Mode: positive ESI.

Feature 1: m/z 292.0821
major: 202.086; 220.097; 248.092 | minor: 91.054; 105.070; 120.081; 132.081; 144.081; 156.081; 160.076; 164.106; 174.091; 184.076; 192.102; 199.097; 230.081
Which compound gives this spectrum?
Tentative composition C14H14NO6+. Confidence 0.76. tR 5.6 min.
Peak assignments: m/z 248.092 C13H14NO4+ (CO2 lost) | m/z 230.081 C13H12NO3+ (CH2O3 lost) | m/z 220.097 C12H14NO3+ (C2O3 lost) | m/z 202.086 C12H12NO2+ (C2H2O4 lost) | m/z 192.102 C11H14NO2+ (C3O4 lost) | m/z 184.076 C12H10NO+ | m/z 174.091 C11H12NO+ | m/z 160.076 C10H10NO+ | m/z 156.081 C11H10N+ | m/z 144.081 C10H10N+ | m/z 132.081 C9H10N+ | m/z 120.081 C8H10N+ | m/z 105.070 C8H9+ | m/z 91.054 C7H7+

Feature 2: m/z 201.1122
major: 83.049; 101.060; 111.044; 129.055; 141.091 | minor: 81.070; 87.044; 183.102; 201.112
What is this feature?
Ion formula C10H17O4+; adduct and structure open. Confidence 0.99. tR 5.6 min.
Peak assignments: m/z 201.112 C10H17O4+ precursor | m/z 183.102 C10H15O3+ (H2O lost) | m/z 141.091 C8H13O2+ (C2H4O2 lost) | m/z 129.055 C6H9O3+ (C4H8O lost) | m/z 111.044 C6H7O2+ (C4H10O2 lost) | m/z 101.060 C5H9O2+ | m/z 87.044 C4H7O2+ | m/z 83.049 C5H7O+ | m/z 81.070 C6H9+

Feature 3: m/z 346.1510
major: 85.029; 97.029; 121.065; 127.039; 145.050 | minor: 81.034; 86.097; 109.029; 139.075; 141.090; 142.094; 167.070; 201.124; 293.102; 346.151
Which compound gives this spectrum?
Likely formula C15H20O8 ([M+NH4]+, ion C15H24NO8+). Confidence 0.96. tR 5.3 min.
Peak assignments: m/z 346.151 C15H24NO8+ precursor | m/z 293.102 C15H17O6+ (2 H2O + NH3 lost) | m/z 167.070 C9H11O3+ | m/z 145.050 C6H9O4+ | m/z 141.090 C8H13O2+ | m/z 139.075 C8H11O2+ | m/z 127.039 C6H7O3+ | m/z 121.065 C8H9O+ | m/z 109.029 C6H5O2+ | m/z 97.029 C5H5O2+ | m/z 85.029 C4H5O2+ | m/z 81.034 C5H5O+
Ranked candidates for C15H20O8 [M+NH4]+: 3-phenyllactyl-glucose, O=C(OC1OC(CO)C(O)C(O)C1O)C(O)Cc1ccccc1, p=14% | O=C(O)C(Cc1ccccc1)OC1OC(CO)C(O)C(O)C1O (in silico), p=6% | O=C(O)C(COC1OC(CO)C(O)C(O)C1O)c1ccccc1, p=3% | other, p=77%

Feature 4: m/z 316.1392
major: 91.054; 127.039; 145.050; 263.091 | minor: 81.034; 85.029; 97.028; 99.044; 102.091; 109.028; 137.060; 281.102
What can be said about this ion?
Ion formula C14H22NO7+; adduct and structure open. Confidence 1.00. tR 5.6 min.
Peak assignments: m/z 281.102 C14H17O6+ (H2O + NH3 lost) | m/z 263.091 C14H15O5+ (2 H2O + NH3 lost) | m/z 145.050 C6H9O4+ | m/z 137.060 C8H9O2+ | m/z 127.039 C6H7O3+ | m/z 109.028 C6H5O2+ | m/z 99.044 C5H7O2+ | m/z 97.028 C5H5O2+ | m/z 91.054 C7H7+ | m/z 85.029 C4H5O2+ | m/z 81.034 C5H5O+

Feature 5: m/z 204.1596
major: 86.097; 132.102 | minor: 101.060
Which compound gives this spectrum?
Ion formula C10H22NO3+; adduct and structure open. Class: Carboxylic acids and derivatives. Confidence 1.00. tR 5.6 min.
Peak assignments: m/z 132.102 C6H14NO2+ (C4H8O lost) | m/z 101.060 C5H9O2+ | m/z 86.097 C5H12N+

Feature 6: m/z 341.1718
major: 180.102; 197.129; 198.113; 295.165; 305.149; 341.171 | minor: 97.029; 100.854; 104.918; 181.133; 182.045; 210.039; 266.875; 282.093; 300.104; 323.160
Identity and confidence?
Ion formula C16H25N2O6+; adduct and structure open. Confidence 1.00. tR 5.5 min.
Peak assignments: m/z 341.171 C16H25N2O6+ precursor | m/z 323.160 C16H23N2O5+ (H2O lost) | m/z 305.149 C16H21N2O4+ (2 H2O lost) | m/z 295.165 C15H23N2O4+ (CH2O2 lost) | m/z 210.039 C9H8NO5+ | m/z 198.113 C10H16NO3+ | m/z 197.129 C10H17N2O2+ | m/z 182.045 C8H8NO4+ | m/z 181.133 C10H17N2O+ | m/z 180.102 C10H14NO2+ | m/z 97.029 C5H5O2+
Ranked candidates for C16H24N2O6 [M+H]+: Miridesap, O=C(O)C1CCCN1C(=O)CCCCC(=O)N1CCCC1C(=O)O, p=18% | other, p=82%

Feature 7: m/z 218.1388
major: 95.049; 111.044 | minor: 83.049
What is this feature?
Ion formula C10H20NO4+; adduct and structure open. Confidence 1.00. tR 5.8 min.
Peak assignments: m/z 111.044 C6H7O2+ | m/z 95.049 C6H7O+ | m/z 83.049 C5H7O+

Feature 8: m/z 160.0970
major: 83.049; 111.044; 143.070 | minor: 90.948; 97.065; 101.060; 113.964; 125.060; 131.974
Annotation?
Likely formula C7H10O3 ([M+NH4]+, ion C7H14NO3+). Confidence 0.95. tR 5.2 min.
Peak assignments: m/z 143.070 C7H11O3+ (NH3 lost) | m/z 125.060 C7H9O2+ (H2O + NH3 lost) | m/z 111.044 C6H7O2+ (CH7NO lost) | m/z 101.060 C5H9O2+ (C2H5NO lost) | m/z 97.065 C6H9O+ (CH5NO2 lost) | m/z 83.049 C5H7O+ (C2H7NO2 lost)

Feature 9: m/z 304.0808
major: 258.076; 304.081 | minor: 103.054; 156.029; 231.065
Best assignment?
Tentative composition C15H14NO6+. Confidence 0.74. tR 5.3 min.
Peak assignments: m/z 304.081 C15H14NO6+ precursor | m/z 258.076 C14H12NO4+ (CH2O2 lost) | m/z 231.065 C13H11O4+ (C2H3NO2 lost) | m/z 156.029 C6H6NO4+ | m/z 103.054 C8H7+

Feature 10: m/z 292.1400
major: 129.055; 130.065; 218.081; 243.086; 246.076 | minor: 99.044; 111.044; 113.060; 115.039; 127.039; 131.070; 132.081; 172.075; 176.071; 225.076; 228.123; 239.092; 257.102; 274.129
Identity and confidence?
Ion formula C12H22NO7+; adduct and structure open. Confidence 1.00. tR 5.6 min.
Peak assignments: m/z 274.129 C12H20NO6+ (H2O lost) | m/z 257.102 C12H17O6+ (H2O + NH3 lost) | m/z 243.086 C11H15O6+ (CH7NO lost) | m/z 239.092 C12H15O5+ (2 H2O + NH3 lost) | m/z 228.123 C11H18NO4+ (CH2O2 + H2O lost) | m/z 225.076 C11H13O5+ (CH9NO2 lost) | m/z 176.071 C10H10NO2+ | m/z 172.075 C11H10NO+ | m/z 129.055 C6H9O3+ | m/z 127.039 C6H7O3+ | m/z 115.039 C5H7O3+ | m/z 113.060 C6H9O2+ | m/z 111.044 C6H7O2+ | m/z 99.044 C5H7O2+

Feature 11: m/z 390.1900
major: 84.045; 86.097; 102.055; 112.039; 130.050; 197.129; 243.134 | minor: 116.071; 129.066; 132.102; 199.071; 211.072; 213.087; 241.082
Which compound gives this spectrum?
Likely formula C16H27N3O8 ([M+H]+, ion C16H28N3O8+). Confidence 0.99. tR 5.5 min.
Peak assignments: m/z 243.134 C11H19N2O4+ | m/z 241.082 C10H13N2O5+ | m/z 213.087 C9H13N2O4+ | m/z 211.072 C9H11N2O4+ | m/z 199.071 C8H11N2O4+ | m/z 197.129 C10H17N2O2+ | m/z 132.102 C6H14NO2+ | m/z 130.050 C5H8NO3+ | m/z 129.066 C5H9N2O2+ | m/z 116.071 C5H10NO2+ | m/z 112.039 C5H6NO2+ | m/z 102.055 C4H8NO2+ | m/z 86.097 C5H12N+ | m/z 84.045 C4H6NO+

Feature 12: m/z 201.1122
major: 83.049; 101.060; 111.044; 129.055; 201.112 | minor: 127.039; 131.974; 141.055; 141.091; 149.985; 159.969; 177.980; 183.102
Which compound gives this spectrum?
Ion formula C10H17O4+; adduct and structure open. Confidence 0.99. tR 5.2 min.
Peak assignments: m/z 201.112 C10H17O4+ precursor | m/z 183.102 C10H15O3+ (H2O lost) | m/z 141.091 C8H13O2+ (C2H4O2 lost) | m/z 141.055 C7H9O3+ (C3H8O lost) | m/z 129.055 C6H9O3+ (C4H8O lost) | m/z 127.039 C6H7O3+ (C4H10O lost) | m/z 111.044 C6H7O2+ (C4H10O2 lost) | m/z 101.060 C5H9O2+ | m/z 83.049 C5H7O+

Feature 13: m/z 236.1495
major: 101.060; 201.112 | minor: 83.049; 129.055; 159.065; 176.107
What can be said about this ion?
Ion formula C10H22NO5+; adduct and structure open. Confidence 1.00. tR 5.5 min.
Peak assignments: m/z 201.112 C10H17O4+ (H2O + NH3 lost) | m/z 159.065 C7H11O4+ (C3H11NO lost) | m/z 129.055 C6H9O3+ | m/z 101.060 C5H9O2+ | m/z 83.049 C5H7O+

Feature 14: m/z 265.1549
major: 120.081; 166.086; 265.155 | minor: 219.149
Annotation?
Likely formula C14H20N2O3 ([M+H]+, ion C14H21N2O3+). Class: Carboxylic acids and derivatives. Confidence 0.92. tR 5.2 min.
Peak assignments: m/z 265.155 C14H21N2O3+ precursor | m/z 219.149 C13H19N2O+ (CH2O2 lost) | m/z 166.086 C9H12NO2+ (C5H9NO lost) | m/z 120.081 C8H10N+
Ranked candidates: 2-(pent-2-enoylamino)-3-phenylpropanoic acid, CCC=CC(=O)NC(Cc1ccccc1)C(=O)O as [M+NH4]+ (in silico), p=7% | Valylphenylalanine, CC(C)C(N)C(=O)NC(Cc1ccccc1)C(=O)O as [M+H]+, p=6% | 2-(butan-2-ylcarbamoylamino)-3-phenylpropanoic acid, CCC(C)NC(=O)NC(Cc1ccccc1)C(=O)O as [M+H]+, p=5% | 2-(5-aminopentanoylamino)-3-phenylpropanoic acid, NCCCCC(=O)NC(Cc1ccccc1)C(=O)O as [M+H]+, p=5% | other, p=77%

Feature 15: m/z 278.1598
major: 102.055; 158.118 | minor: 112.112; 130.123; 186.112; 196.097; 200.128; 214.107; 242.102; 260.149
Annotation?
Likely formula C12H23NO6 ([M+H]+, ion C12H24NO6+). Class: Carboxylic acids and derivatives. Confidence 0.86. tR 5.2 min.
Peak assignments: m/z 260.149 C12H22NO5+ (H2O lost) | m/z 214.107 C10H16NO4+ (C2H8O2 lost) | m/z 200.128 C10H18NO3+ (C2H6O3 lost) | m/z 196.097 C10H14NO3+ (C2H10O3 lost) | m/z 186.112 C9H16NO3+ (C3H8O3 lost) | m/z 158.118 C8H16NO2+ | m/z 130.123 C7H16NO+ | m/z 112.112 C7H14N+ | m/z 102.055 C4H8NO2+

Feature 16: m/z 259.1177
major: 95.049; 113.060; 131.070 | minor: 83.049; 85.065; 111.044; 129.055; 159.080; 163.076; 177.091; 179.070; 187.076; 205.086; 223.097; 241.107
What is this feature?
Likely formula C12H18O6 ([M+H]+, ion C12H19O6+). Confidence 0.91. tR 5.6 min.
Peak assignments: m/z 241.107 C12H17O5+ (H2O lost) | m/z 223.097 C12H15O4+ (2 H2O lost) | m/z 205.086 C12H13O3+ (3 H2O lost) | m/z 187.076 C12H11O2+ (H8O4 lost) | m/z 179.070 C10H11O3+ (C2H8O3 lost) | m/z 177.091 C11H13O2+ (CH6O4 lost) | m/z 163.076 C10H11O2+ (C2H8O4 lost) | m/z 159.080 C11H11O+ | m/z 131.070 C6H11O3+ | m/z 129.055 C6H9O3+ | m/z 113.060 C6H9O2+ | m/z 111.044 C6H7O2+ | m/z 95.049 C6H7O+ | m/z 85.065 C5H9O+ | m/z 83.049 C5H7O+

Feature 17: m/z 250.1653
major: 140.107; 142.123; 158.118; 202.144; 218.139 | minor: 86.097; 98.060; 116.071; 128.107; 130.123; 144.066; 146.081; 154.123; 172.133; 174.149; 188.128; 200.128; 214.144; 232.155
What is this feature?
Likely formula C11H23NO5 ([M+H]+, ion C11H24NO5+). Confidence 0.99. tR 5.4 min.
Peak assignments: m/z 232.155 C11H22NO4+ (H2O lost) | m/z 218.139 C10H20NO4+ (CH4O lost) | m/z 214.144 C11H20NO3+ (2 H2O lost) | m/z 202.144 C10H20NO3+ (CH4O2 lost) | m/z 200.128 C10H18NO3+ (CH6O2 lost) | m/z 188.128 C9H18NO3+ (C2H6O2 lost) | m/z 174.149 C9H20NO2+ (C2H4O3 lost) | m/z 172.133 C9H18NO2+ (C2H6O3 lost) | m/z 158.118 C8H16NO2+ (C3H8O3 lost) | m/z 154.123 C9H16NO+ (C2H8O4 lost) | m/z 146.081 C6H12NO3+ | m/z 142.123 C8H16NO+ | m/z 140.107 C8H14NO+ | m/z 130.123 C7H16NO+ | m/z 128.107 C7H14NO+ | m/z 116.071 C5H10NO2+ | m/z 98.060 C5H8NO+ | m/z 86.097 C5H12N+

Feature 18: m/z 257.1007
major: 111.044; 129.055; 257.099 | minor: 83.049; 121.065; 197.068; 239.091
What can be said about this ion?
Ion formula C12H17O6+; adduct and structure open. Confidence 0.99. tR 5.7 min.
Peak assignments: m/z 257.099 C12H17O6+ precursor | m/z 239.091 C12H15O5+ (H2O lost) | m/z 129.055 C6H9O3+ | m/z 121.065 C8H9O+ | m/z 111.044 C6H7O2+ | m/z 83.049 C5H7O+

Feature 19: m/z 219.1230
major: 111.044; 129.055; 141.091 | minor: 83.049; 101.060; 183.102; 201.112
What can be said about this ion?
Likely formula C10H18O5 ([M+H]+, ion C10H19O5+). Confidence 0.96. tR 5.6 min.
Peak assignments: m/z 201.112 C10H17O4+ (H2O lost) | m/z 183.102 C10H15O3+ (2 H2O lost) | m/z 141.091 C8H13O2+ (C2H6O3 lost) | m/z 129.055 C6H9O3+ (C4H10O2 lost) | m/z 111.044 C6H7O2+ | m/z 101.060 C5H9O2+ | m/z 83.049 C5H7O+
Ranked candidates for C10H18O5 [M+H]+: 6-(2-hydroxybutoxy)-6-oxohexanoic acid, CCC(O)COC(=O)CCCCC(=O)O, p=24% | 6-(3-hydroxybutoxy)-6-oxohexanoic acid, CC(O)CCOC(=O)CCCCC(=O)O, p=12% | 6-(3-hydroxybutan-2-yloxy)-6-oxohexanoic acid, CC(O)C(C)OC(=O)CCCCC(=O)O, p=6% | other, p=58%

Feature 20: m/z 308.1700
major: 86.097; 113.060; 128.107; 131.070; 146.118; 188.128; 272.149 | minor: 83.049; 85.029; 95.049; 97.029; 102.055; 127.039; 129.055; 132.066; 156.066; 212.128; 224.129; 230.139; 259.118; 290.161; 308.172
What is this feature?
Tentative composition C13H26NO7+. Confidence 0.67. tR 5.8 min.
Peak assignments: m/z 308.172 C13H26NO7+ precursor | m/z 290.161 C13H24NO6+ (H2O lost) | m/z 272.149 C13H22NO5+ (2 H2O lost) | m/z 259.118 C12H19O6+ (CH7NO lost) | m/z 230.139 C11H20NO4+ (C2H6O3 lost) | m/z 224.129 C12H18NO3+ (CH8O4 lost) | m/z 212.128 C11H18NO3+ (C2H8O4 lost) | m/z 188.128 C9H18NO3+ | m/z 156.066 C7H10NO3+ | m/z 146.118 C7H16NO2+ | m/z 132.066 C5H10NO3+ | m/z 131.070 C6H11O3+ | m/z 129.055 C6H9O3+ | m/z 128.107 C7H14NO+ | m/z 127.039 C6H7O3+ | m/z 113.060 C6H9O2+ | m/z 102.055 C4H8NO2+ | m/z 97.029 C5H5O2+ | m/z 95.049 C6H7O+ | m/z 86.097 C5H12N+ | m/z 85.029 C4H5O2+ | m/z 83.049 C5H7O+

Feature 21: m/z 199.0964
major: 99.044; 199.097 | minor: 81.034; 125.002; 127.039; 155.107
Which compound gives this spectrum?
Ion formula C10H15O4+; adduct and structure open. Confidence 1.00. tR 5.8 min.
Peak assignments: m/z 199.097 C10H15O4+ precursor | m/z 155.107 C9H15O2+ (CO2 lost) | m/z 127.039 C6H7O3+ (C4H8O lost) | m/z 99.044 C5H7O2+ | m/z 81.034 C5H5O+

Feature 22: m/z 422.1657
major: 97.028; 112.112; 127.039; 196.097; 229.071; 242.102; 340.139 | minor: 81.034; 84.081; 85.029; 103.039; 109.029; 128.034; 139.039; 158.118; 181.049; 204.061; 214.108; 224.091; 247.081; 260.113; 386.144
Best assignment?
Ion formula C17H28NO11+; adduct and structure open. Confidence 0.93. tR 5.3 min.
Peak assignments: m/z 386.144 C17H24NO9+ (2 H2O lost) | m/z 340.139 C16H22NO7+ (CH6O4 lost) | m/z 260.113 C11H18NO6+ | m/z 247.081 C10H15O7+ | m/z 242.102 C11H16NO5+ | m/z 229.071 C10H13O6+ | m/z 224.091 C11H14NO4+ | m/z 214.108 C10H16NO4+ | m/z 196.097 C10H14NO3+ | m/z 181.049 C9H9O4+ | m/z 158.118 C8H16NO2+ | m/z 139.039 C7H7O3+ | m/z 128.034 C5H6NO3+ | m/z 127.039 C6H7O3+ | m/z 112.112 C7H14N+ | m/z 109.029 C6H5O2+ | m/z 103.039 C4H7O3+ | m/z 97.028 C5H5O2+ | m/z 85.029 C4H5O2+ | m/z 84.081 C5H10N+ | m/z 81.034 C5H5O+

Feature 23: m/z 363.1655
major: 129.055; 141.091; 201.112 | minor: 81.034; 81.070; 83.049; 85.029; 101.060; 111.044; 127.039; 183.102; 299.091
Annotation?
Ion formula C16H27O9+; adduct and structure open. Confidence 0.99. tR 5.3 min.
Peak assignments: m/z 201.112 C10H17O4+ | m/z 183.102 C10H15O3+ | m/z 141.091 C8H13O2+ | m/z 129.055 C6H9O3+ | m/z 127.039 C6H7O3+ | m/z 111.044 C6H7O2+ | m/z 101.060 C5H9O2+ | m/z 85.029 C4H5O2+ | m/z 83.049 C5H7O+ | m/z 81.070 C6H9+ | m/z 81.034 C5H5O+

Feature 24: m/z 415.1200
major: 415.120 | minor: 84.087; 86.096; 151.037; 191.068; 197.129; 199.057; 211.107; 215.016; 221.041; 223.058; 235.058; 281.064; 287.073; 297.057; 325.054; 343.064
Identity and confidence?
Likely formula C16H24O11 ([M+Na]+, ion C16H24NaO11+). Confidence 0.97. tR 5.2 min.
Peak assignments: m/z 415.120 C16H24NaO11+ precursor | m/z 343.064 C12H16NaO10+ (C4H8O lost) | m/z 297.057 C11H14NaO8+ | m/z 287.073 C10H16NaO8+ | m/z 281.064 C11H14NaO7+ | m/z 235.058 C10H12NaO5+ | m/z 223.058 C9H12NaO5+ | m/z 221.041 C9H10NaO5+ | m/z 215.016 C6H8NaO7+ | m/z 199.057 C7H12NaO5+ | m/z 191.068 C9H12NaO3+ | m/z 151.037 C6H8NaO3+

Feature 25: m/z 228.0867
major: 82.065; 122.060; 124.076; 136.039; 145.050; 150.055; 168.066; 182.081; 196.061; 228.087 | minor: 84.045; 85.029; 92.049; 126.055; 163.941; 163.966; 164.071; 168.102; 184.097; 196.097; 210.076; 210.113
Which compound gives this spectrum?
Likely formula C10H13NO5 ([M+H]+, ion C10H14NO5+). Confidence 0.84. tR 5.6 min.
Peak assignments: m/z 228.087 C10H14NO5+ precursor | m/z 210.076 C10H12NO4+ (H2O lost) | m/z 196.061 C9H10NO4+ (CH4O lost) | m/z 184.097 C9H14NO3+ (CO2 lost) | m/z 182.081 C9H12NO3+ (CH2O2 lost) | m/z 168.066 C8H10NO3+ (C2H4O2 lost) | m/z 164.071 C9H10NO2+ (CH2O2 + H2O lost) | m/z 150.055 C8H8NO2+ (C2H6O3 lost) | m/z 145.050 C6H9O4+ (C4H5NO lost) | m/z 136.039 C7H6NO2+ (C3H8O3 lost) | m/z 126.055 C6H8NO2+ | m/z 124.076 C7H10NO+ | m/z 122.060 C7H8NO+ | m/z 92.049 C6H6N+ | m/z 85.029 C4H5O2+ | m/z 84.045 C4H6NO+ | m/z 82.065 C5H8N+
Ranked candidates for C10H13NO5 [M+H]+: 2-(but-2-ynoylamino)-5-methoxy-5-oxopentanoic acid, CC#CC(=O)NC(CCC(=O)OC)C(=O)O, p=7% | 2-(pent-4-ynoylamino)pentanedioic acid, C#CCCC(=O)NC(CCC(=O)O)C(=O)O, p=3% | other, p=90%

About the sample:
Species: Serratia plymuthica
MS platform: Q-Exactive
Preparation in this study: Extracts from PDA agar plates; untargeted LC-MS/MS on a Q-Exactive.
Treatment: monoculture
Medium: PDA agar
Dataset: Fusarium - Serratia Interaction
